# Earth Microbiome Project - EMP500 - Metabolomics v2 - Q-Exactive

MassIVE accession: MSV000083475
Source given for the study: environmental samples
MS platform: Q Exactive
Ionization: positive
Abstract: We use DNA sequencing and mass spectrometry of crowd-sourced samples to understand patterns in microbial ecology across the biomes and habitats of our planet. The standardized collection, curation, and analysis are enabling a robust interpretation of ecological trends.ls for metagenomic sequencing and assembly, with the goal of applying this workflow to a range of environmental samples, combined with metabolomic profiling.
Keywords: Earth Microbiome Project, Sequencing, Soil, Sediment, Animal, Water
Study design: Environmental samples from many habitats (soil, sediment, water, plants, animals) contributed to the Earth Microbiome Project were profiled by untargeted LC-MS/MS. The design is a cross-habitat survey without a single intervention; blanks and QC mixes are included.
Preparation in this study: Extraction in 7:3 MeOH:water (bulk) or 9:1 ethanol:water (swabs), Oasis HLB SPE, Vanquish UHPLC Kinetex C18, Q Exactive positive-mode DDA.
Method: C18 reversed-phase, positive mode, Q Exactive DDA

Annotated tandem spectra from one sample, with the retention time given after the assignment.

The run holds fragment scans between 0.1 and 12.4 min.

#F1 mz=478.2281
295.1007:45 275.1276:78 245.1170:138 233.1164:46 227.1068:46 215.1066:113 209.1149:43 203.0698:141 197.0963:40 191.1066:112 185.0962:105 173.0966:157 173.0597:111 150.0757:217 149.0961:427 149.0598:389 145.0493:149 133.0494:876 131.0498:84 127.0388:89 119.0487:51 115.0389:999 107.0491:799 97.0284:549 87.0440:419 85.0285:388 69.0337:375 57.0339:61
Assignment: The ion is C21H36NO11+. Eluted at 160 s.
Peak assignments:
- 57.0339 C3H5O+
- 69.0337 C4H5O+
- 85.0285 C4H5O2+
- 87.0440 C4H7O2+
- 97.0284 C5H5O2+
- 107.0491 C7H7O+
- 115.0389 C5H7O3+
- 119.0487 C8H7O+
- 127.0388 C6H7O3+
- 131.0498 C9H7O+
- 133.0494 C5H9O4+
- 145.0493 C6H9O4+
- 149.0598 C9H9O2+
- 149.0961 C10H13O+
- 150.0757 C5H12NO4+
- 173.0597 C11H9O2+
- 173.0966 C12H13O+
- 185.0962 C13H13O+
- 191.1066 C12H15O2+
- 197.0963 C14H13O+
- 203.0698 C12H11O3+
- 215.1066 C14H15O2+
- 227.1068 C15H15O2+
- 233.1164 C14H17O3+
- 245.1170 C15H17O3+

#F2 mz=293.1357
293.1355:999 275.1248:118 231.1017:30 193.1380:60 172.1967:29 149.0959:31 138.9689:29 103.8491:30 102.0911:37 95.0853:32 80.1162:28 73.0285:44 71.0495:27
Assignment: The ion is C14H22NaO5+. Another ion of the same compound would help confirm this. Eluted at 145 s.
Peak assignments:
- 71.0495 C4H7O+
- 73.0285 C3H5O2+
- 95.0853 C7H11+ loss of C7H11NaO5
- 149.0959 C10H13O+ loss of C4H9NaO4
- 275.1248 C14H20NaO4+ loss of H2O
- 293.1355 C14H22NaO5+ precursor

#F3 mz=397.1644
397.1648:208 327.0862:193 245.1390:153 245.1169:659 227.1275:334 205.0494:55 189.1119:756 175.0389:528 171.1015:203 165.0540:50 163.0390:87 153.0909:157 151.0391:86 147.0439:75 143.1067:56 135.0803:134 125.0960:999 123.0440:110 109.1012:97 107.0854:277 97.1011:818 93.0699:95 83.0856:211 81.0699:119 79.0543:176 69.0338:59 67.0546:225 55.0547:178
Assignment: Best ion formula, uncertain: C23H25O6+. Eluted at 274 s.
Peak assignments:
- 55.0547 C4H7+
- 67.0546 C5H7+
- 69.0338 C4H5O+
- 79.0543 C6H7+
- 81.0699 C6H9+
- 83.0856 C6H11+
- 93.0699 C7H9+
- 97.1011 C7H13+
- 107.0854 C8H11+
- 109.1012 C8H13+
- 123.0440 C7H7O2+
- 125.0960 C8H13O+
- 135.0803 C9H11O+
- 143.1067 C8H15O2+
- 147.0439 C9H7O2+
- 151.0391 C8H7O3+
- 153.0909 C9H13O2+
- 163.0390 C9H7O3+
- 165.0540 C9H9O3+
- 171.1015 C9H15O3+
- 175.0389 C10H7O3+
- 189.1119 C9H17O4+
- 205.0494 C11H9O4+ loss of C12H16O2
- 227.1275 C12H19O4+ loss of C11H6O2
- 245.1169 C15H17O3+ loss of C8H8O3
- 327.0862 C18H15O6+ loss of C5H10
- 397.1648 C23H25O6+ precursor

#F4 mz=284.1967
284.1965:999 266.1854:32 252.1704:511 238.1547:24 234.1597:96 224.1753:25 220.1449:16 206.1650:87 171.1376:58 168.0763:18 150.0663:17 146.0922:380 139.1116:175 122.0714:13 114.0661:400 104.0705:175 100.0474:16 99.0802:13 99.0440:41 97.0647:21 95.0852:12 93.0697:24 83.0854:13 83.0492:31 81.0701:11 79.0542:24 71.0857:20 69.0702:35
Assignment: Likely formula C14H25N3O3 ([M+H]+, ion C14H26N3O3+). Eluted at 194 s.
Peak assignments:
- 69.0702 C5H9+
- 79.0542 C6H7+
- 83.0492 C5H7O+
- 93.0697 C7H9+ loss of C7H17N3O3
- 97.0647 C6H9O+ loss of C8H17N3O2
- 99.0440 C5H7O2+ loss of C9H19N3O
- 104.0705 C4H10NO2+ loss of C10H16N2O
- 114.0661 C4H8N3O+ loss of C10H18O2
- 139.1116 C9H15O+ loss of C5H11N3O2
- 146.0922 C5H12N3O2+ loss of C9H14O
- 171.1376 C10H19O2+ loss of C4H7N3O
- 206.1650 C12H20N3+ loss of C2H6O3
- 224.1753 C12H22N3O+ loss of C2H4O2
- 234.1597 C13H20N3O+ loss of CH6O2
- 238.1547 C12H20N3O2+ loss of C2H6O
- 252.1704 C13H22N3O2+ loss of CH4O
- 266.1854 C14H24N3O2+ loss of H2O
- 284.1965 C14H26N3O3+ precursor

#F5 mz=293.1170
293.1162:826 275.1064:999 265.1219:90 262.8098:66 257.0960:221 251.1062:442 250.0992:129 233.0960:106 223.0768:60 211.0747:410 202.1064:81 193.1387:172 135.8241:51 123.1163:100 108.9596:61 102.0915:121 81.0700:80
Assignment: The ion is C19H17O3+. Eluted at 139 s.
Peak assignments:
- 81.0700 C6H9+
- 211.0747 C14H11O2+ loss of C5H6O
- 233.0960 C17H13O+ loss of C2H4O2
- 250.0992 C17H14O2+•
- 251.1062 C17H15O2+ loss of C2H2O
- 257.0960 C19H13O+ loss of 2 H2O
- 265.1219 C18H17O2+ loss of CO
- 275.1064 C19H15O2+ loss of H2O
- 293.1162 C19H17O3+ precursor

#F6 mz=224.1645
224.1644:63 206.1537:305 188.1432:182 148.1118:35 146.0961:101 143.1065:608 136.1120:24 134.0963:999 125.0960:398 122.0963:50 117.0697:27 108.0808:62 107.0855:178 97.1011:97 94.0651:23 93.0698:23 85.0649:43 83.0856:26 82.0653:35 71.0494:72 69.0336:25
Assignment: The ion is C13H22NO2+. Eluted at 254 s.
Peak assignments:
- 71.0494 C4H7O+ loss of C9H15NO
- 85.0649 C5H9O+ loss of C8H13NO
- 97.1011 C7H13+ loss of C6H9NO2
- 107.0855 C8H11+ loss of C5H11NO2
- 108.0808 C7H10N+ loss of C6H12O2
- 122.0963 C8H12N+ loss of C5H10O2
- 125.0960 C8H13O+ loss of C5H9NO
- 134.0963 C9H12N+ loss of C4H10O2
- 143.1065 C8H15O2+ loss of C5H7N
- 146.0961 C10H12N+ loss of C3H10O2
- 188.1432 C13H18N+ loss of 2 H2O
- 206.1537 C13H20NO+ loss of H2O
- 224.1644 C13H22NO2+ precursor

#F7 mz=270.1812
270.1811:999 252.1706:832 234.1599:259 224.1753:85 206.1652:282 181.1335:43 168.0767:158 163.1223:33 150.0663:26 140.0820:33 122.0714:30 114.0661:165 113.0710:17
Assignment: Likely formula C13H23N3O3 ([M+H]+, ion C13H24N3O3+). Eluted at 148 s.
Peak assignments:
- 114.0661 C4H8N3O+ loss of C9H16O2
- 168.0767 C7H10N3O2+ loss of C6H14O
- 181.1335 C10H17N2O+ loss of C3H7NO2
- 206.1652 C12H20N3+ loss of CH2O2 + H2O
- 224.1753 C12H22N3O+ loss of CH2O2
- 234.1599 C13H20N3O+ loss of 2 H2O
- 252.1706 C13H22N3O2+ loss of H2O
- 270.1811 C13H24N3O3+ precursor

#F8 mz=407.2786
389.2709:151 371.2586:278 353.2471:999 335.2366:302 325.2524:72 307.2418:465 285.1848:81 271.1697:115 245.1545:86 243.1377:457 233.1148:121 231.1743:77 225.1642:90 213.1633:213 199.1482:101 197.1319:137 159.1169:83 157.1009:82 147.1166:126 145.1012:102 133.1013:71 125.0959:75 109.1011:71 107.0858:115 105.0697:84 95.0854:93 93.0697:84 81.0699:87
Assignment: Neutral formula C24H38O5 ([M+H]+); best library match 3-alpha-7-beta-12-keto, SMILES CC(CCC(=O)O)C1CCC2C3C(O)CC4CC(O)CCC4(C)C3CC(=O)C12C. Eluted at 279 s.
Peak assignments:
- 81.0699 C6H9+
- 93.0697 C7H9+
- 95.0854 C7H11+
- 105.0697 C8H9+
- 107.0858 C8H11+
- 109.1011 C8H13+
- 133.1013 C10H13+
- 145.1012 C11H13+
- 147.1166 C11H15+
- 157.1009 C12H13+
- 159.1169 C12H15+
- 197.1319 C15H17+
- 199.1482 C15H19+
- 213.1633 C16H21+ loss of C8H18O5
- 231.1743 C16H23O+ loss of C8H16O4
- 307.2418 C23H31+ loss of CH8O5
- 325.2524 C23H33O+ loss of CH6O4
- 335.2366 C24H31O+ loss of H8O4
- 353.2471 C24H33O2+ loss of 3 H2O
- 371.2586 C24H35O3+ loss of 2 H2O

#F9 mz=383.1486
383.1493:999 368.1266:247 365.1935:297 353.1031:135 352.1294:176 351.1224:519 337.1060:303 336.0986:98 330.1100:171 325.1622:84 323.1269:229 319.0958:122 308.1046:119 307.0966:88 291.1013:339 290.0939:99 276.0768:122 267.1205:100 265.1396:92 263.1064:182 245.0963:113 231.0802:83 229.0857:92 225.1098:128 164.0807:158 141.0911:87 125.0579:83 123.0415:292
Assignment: The ion is C22H23O6+. Eluted at 195 s.
Peak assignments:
- 141.0911 C8H13O2+
- 229.0857 C14H13O3+ loss of C8H10O3
- 231.0802 C17H11O+ loss of C5H12O5
- 245.0963 C18H13O+ loss of C4H10O5
- 263.1064 C18H15O2+ loss of C4H8O4
- 290.0939 C19H14O3+•
- 291.1013 C19H15O3+ loss of C3H8O3
- 307.0966 C19H15O4+ loss of C3H8O2
- 308.1046 C19H16O4+•
- 319.0958 C20H15O4+ loss of C2H8O2
- 323.1269 C20H19O4+ loss of C2H4O2
- 330.1100 C18H18O6+•
- 336.0986 C20H16O5+•
- 337.1060 C20H17O5+ loss of C2H6O
- 351.1224 C21H19O5+ loss of CH4O
- 352.1294 C21H20O5+•
- 383.1493 C22H23O6+ precursor

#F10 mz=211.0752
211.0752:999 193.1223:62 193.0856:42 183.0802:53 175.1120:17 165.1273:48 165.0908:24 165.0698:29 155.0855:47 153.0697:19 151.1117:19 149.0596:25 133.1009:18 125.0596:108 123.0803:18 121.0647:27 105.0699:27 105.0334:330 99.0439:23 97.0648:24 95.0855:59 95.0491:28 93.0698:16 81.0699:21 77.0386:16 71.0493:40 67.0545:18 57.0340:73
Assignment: The ion is C14H11O2+. May be an in-source fragment. Eluted at 172 s.
Peak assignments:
- 57.0340 C3H5O+ loss of C11H6O
- 77.0386 C6H5+ loss of C8H6O2
- 95.0491 C6H7O+ loss of C8H4O
- 105.0334 C7H5O+ loss of C7H6O
- 153.0697 C12H9+ loss of C2H2O2
- 155.0855 C12H11+ loss of C2O2
- 165.0698 C13H9+ loss of CH2O2
- 183.0802 C13H11O+ loss of CO
- 211.0752 C14H11O2+ precursor

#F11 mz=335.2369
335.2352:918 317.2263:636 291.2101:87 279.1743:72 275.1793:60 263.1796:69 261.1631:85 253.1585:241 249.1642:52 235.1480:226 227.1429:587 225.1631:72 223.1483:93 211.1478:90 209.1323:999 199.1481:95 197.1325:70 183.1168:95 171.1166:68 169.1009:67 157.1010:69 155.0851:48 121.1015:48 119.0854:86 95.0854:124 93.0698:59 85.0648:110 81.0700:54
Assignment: Best ion formula, uncertain: C24H31O+. Eluted at 278 s.
Peak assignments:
- 81.0700 C6H9+
- 85.0648 C5H9O+
- 93.0698 C7H9+
- 95.0854 C7H11+
- 119.0854 C9H11+
- 121.1015 C9H13+
- 155.0851 C12H11+ loss of C12H20O
- 157.1010 C12H13+ loss of C12H18O
- 169.1009 C13H13+ loss of C11H18O
- 171.1166 C13H15+ loss of C11H16O
- 183.1168 C14H15+ loss of C10H16O
- 197.1325 C15H17+ loss of C9H14O
- 199.1481 C15H19+ loss of C9H12O
- 209.1323 C16H17+ loss of C8H14O
- 211.1478 C16H19+ loss of C8H12O
- 223.1483 C17H19+ loss of C7H12O
- 225.1631 C17H21+ loss of C7H10O
- 227.1429 C16H19O+ loss of C8H12
- 235.1480 C18H19+ loss of C6H12O
- 249.1642 C19H21+ loss of C5H10O
- 253.1585 C18H21O+ loss of C6H10
- 261.1631 C20H21+ loss of C4H10O
- 263.1796 C20H23+ loss of C4H8O
- 275.1793 C21H23+ loss of C3H8O
- 279.1743 C20H23O+ loss of C4H8
- 291.2101 C22H27+ loss of C2H4O
- 317.2263 C24H29+ loss of H2O
- 335.2352 C24H31O+ precursor

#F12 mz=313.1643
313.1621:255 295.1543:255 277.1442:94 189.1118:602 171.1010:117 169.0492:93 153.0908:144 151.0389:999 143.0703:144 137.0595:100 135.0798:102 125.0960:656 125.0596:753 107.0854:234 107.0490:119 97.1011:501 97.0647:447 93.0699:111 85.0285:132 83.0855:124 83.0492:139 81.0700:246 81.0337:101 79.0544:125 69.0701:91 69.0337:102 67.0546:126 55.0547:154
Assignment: Likely formula C16H24O6 ([M+H]+, ion C16H25O6+). Eluted at 234 s.
Peak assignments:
- 55.0547 C4H7+
- 67.0546 C5H7+
- 69.0337 C4H5O+
- 69.0701 C5H9+
- 79.0544 C6H7+
- 81.0337 C5H5O+
- 81.0700 C6H9+
- 83.0492 C5H7O+
- 83.0855 C6H11+
- 85.0285 C4H5O2+
- 93.0699 C7H9+
- 97.0647 C6H9O+
- 97.1011 C7H13+
- 107.0490 C7H7O+
- 107.0854 C8H11+
- 125.0596 C7H9O2+ loss of C9H16O4
- 125.0960 C8H13O+ loss of C8H12O5
- 135.0798 C9H11O+ loss of C7H14O5
- 137.0595 C8H9O2+ loss of C8H16O4
- 143.0703 C7H11O3+ loss of C9H14O3
- 151.0389 C8H7O3+ loss of C8H18O3
- 153.0908 C9H13O2+ loss of C7H12O4
- 169.0492 C8H9O4+ loss of C8H16O2
- 171.1010 C9H15O3+ loss of C7H10O3
- 189.1118 C9H17O4+ loss of C7H8O2
- 295.1543 C16H23O5+ loss of H2O
- 313.1621 C16H25O6+ precursor

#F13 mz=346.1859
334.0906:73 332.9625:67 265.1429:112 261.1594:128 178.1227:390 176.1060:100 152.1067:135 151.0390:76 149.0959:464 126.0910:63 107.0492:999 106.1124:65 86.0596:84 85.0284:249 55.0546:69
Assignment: The ion is C16H28NO7+. Eluted at 157 s.
Peak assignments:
- 55.0546 C4H7+
- 85.0284 C4H5O2+
- 107.0492 C7H7O+
- 149.0959 C10H13O+ loss of C6H15NO6
- 151.0390 C8H7O3+ loss of C8H21NO4
- 152.1067 C9H14NO+ loss of C7H14O6
- 176.1060 C11H14NO+ loss of C5H14O6
- 178.1227 C11H16NO+ loss of C5H12O6
- 265.1429 C15H21O4+ loss of CH7NO3

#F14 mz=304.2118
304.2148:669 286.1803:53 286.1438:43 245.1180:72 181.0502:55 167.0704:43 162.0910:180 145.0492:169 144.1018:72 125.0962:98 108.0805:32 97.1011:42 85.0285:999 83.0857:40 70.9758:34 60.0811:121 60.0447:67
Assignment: [M+H]+ of CAR 8:0;O, C15H29NO5 (rule-based lipid annotation). Eluted at 170 s.
Peak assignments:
- 60.0447 C2H6NO+
- 60.0811 C3H10N+
- 85.0285 C4H5O2+
- 97.1011 C7H13+
- 125.0962 C8H13O+ loss of C7H17NO4
- 144.1018 C7H14NO2+ loss of C8H16O3
- 145.0492 C6H9O4+ loss of C9H21NO
- 162.0910 C10H12NO+ loss of C5H18O4
- 167.0704 C9H11O3+ loss of C6H19NO2
- 304.2148 C15H30NO5+ precursor

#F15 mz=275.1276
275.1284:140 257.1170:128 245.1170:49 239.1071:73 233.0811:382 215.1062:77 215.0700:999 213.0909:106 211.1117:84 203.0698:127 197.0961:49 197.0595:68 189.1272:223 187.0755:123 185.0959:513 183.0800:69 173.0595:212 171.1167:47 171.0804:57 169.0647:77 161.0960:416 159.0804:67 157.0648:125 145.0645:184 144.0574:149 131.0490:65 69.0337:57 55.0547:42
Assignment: The ion is C16H19O4+. Eluted at 156 s.
Peak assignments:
- 55.0547 C4H7+
- 69.0337 C4H5O+
- 131.0490 C9H7O+ loss of C7H12O3
- 144.0574 C10H8O+•
- 145.0645 C10H9O+ loss of C6H10O3
- 157.0648 C11H9O+ loss of C5H10O3
- 159.0804 C11H11O+ loss of C5H8O3
- 161.0960 C11H13O+ loss of C5H6O3
- 169.0647 C12H9O+ loss of C4H10O3
- 171.0804 C12H11O+ loss of C4H8O3
- 171.1167 C13H15+ loss of C3H4O4
- 173.0595 C11H9O2+ loss of C5H10O2
- 183.0800 C13H11O+ loss of C3H8O3
- 185.0959 C13H13O+ loss of C3H6O3
- 187.0755 C12H11O2+ loss of C4H8O2
- 189.1272 C13H17O+ loss of C3H2O3
- 197.0595 C13H9O2+ loss of C3H10O2
- 197.0961 C14H13O+ loss of C2H6O3
- 203.0698 C12H11O3+ loss of C4H8O
- 211.1117 C15H15O+ loss of CH2O2 + H2O
- 213.0909 C14H13O2+ loss of C2H6O2
- 215.0700 C13H11O3+ loss of C3H8O
- 215.1062 C14H15O2+ loss of C2H4O2
- 233.0811 C13H13O4+ loss of C3H6
- 239.1071 C16H15O2+ loss of 2 H2O
- 245.1170 C15H17O3+ loss of CH2O
- 257.1170 C16H17O3+ loss of H2O
- 275.1284 C16H19O4+ precursor

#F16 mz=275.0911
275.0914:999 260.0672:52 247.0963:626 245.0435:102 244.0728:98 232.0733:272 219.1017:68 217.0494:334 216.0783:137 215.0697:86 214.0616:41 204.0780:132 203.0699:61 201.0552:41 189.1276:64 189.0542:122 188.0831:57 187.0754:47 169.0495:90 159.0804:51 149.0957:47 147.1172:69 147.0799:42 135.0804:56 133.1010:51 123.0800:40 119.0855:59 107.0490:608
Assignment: The ion is C15H15O5+. Eluted at 207 s.
Peak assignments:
- 107.0490 C7H7O+ loss of C8H8O4
- 119.0855 C9H11+ loss of C6H4O5
- 123.0800 C8H11O+ loss of C7H4O4
- 135.0804 C9H11O+ loss of C6H4O4
- 147.0799 C10H11O+ loss of C5H4O4
- 159.0804 C11H11O+ loss of C4H4O4
- 169.0495 C8H9O4+ loss of C7H6O
- 187.0754 C12H11O2+ loss of C3H4O3
- 189.0542 C11H9O3+ loss of C4H6O2
- 201.0552 C12H9O3+ loss of C3H6O2
- 203.0699 C12H11O3+ loss of C3H4O2
- 204.0780 C12H12O3+•
- 215.0697 C13H11O3+ loss of C2H4O2
- 216.0783 C13H12O3+•
- 217.0494 C12H9O4+ loss of C3H6O
- 219.1017 C13H15O3+ loss of C2O2
- 232.0733 C13H12O4+•
- 244.0728 C14H12O4+•
- 245.0435 C13H9O5+ loss of C2H6
- 247.0963 C14H15O4+ loss of CO
- 275.0914 C15H15O5+ precursor

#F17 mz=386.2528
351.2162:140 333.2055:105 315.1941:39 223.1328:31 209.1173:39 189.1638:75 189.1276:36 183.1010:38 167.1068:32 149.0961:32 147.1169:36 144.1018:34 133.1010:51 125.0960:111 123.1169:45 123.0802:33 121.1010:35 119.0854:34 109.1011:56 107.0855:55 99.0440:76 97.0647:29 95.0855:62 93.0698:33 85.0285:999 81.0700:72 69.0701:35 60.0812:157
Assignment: CAR 13:2;O2, C20H35NO6, [M+H]+; acylcarnitine by its class-specific fragments. Eluted at 257 s.
Peak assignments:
- 60.0812 C3H10N+
- 81.0700 C6H9+
- 85.0285 C4H5O2+
- 95.0855 C7H11+
- 99.0440 C5H7O2+
- 107.0855 C8H11+
- 109.1011 C8H13+
- 123.1169 C9H15+
- 125.0960 C8H13O+
- 133.1010 C10H13+
- 189.1638 C14H21+ loss of C6H15NO6
- 333.2055 C20H29O4+ loss of 2 H2O + NH3
- 351.2162 C20H31O5+ loss of H2O + NH3

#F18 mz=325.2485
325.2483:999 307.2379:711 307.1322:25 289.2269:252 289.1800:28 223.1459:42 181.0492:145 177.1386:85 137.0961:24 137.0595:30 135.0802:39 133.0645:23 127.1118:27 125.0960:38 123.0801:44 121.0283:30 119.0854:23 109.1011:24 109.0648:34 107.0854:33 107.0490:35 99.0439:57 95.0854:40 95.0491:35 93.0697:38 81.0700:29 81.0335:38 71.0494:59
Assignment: Likely formula C18H32N2O3 ([M+H]+, ion C18H33N2O3+). Eluted at 228 s.
Peak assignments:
- 71.0494 C4H7O+
- 81.0335 C5H5O+
- 81.0700 C6H9+
- 93.0697 C7H9+
- 95.0491 C6H7O+
- 95.0854 C7H11+
- 99.0439 C5H7O2+
- 107.0490 C7H7O+
- 107.0854 C8H11+
- 109.0648 C7H9O+
- 121.0283 C7H5O2+
- 123.0801 C8H11O+
- 125.0960 C8H13O+
- 135.0802 C9H11O+ loss of C9H22N2O2
- 137.0595 C8H9O2+ loss of C10H24N2O
- 177.1386 C11H17N2+ loss of C7H16O3
- 289.2269 C18H29N2O+ loss of 2 H2O
- 307.2379 C18H31N2O2+ loss of H2O
- 325.2483 C18H33N2O3+ precursor

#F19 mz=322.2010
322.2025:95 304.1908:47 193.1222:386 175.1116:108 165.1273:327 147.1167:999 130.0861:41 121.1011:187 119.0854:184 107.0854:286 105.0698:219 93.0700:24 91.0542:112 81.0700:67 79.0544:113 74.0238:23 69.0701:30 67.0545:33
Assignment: The ion is C18H28NO4+. Eluted at 217 s.
Peak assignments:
- 79.0544 C6H7+
- 81.0700 C6H9+
- 91.0542 C7H7+
- 105.0698 C8H9+
- 107.0854 C8H11+
- 119.0854 C9H11+
- 121.1011 C9H13+
- 130.0861 C6H12NO2+ loss of C12H16O2
- 147.1167 C11H15+ loss of C7H13NO4
- 165.1273 C11H17O+ loss of C7H11NO3
- 175.1116 C12H15O+ loss of C6H13NO3
- 193.1222 C12H17O2+ loss of C6H11NO2
- 304.1908 C18H26NO3+ loss of H2O
- 322.2025 C18H28NO4+ precursor
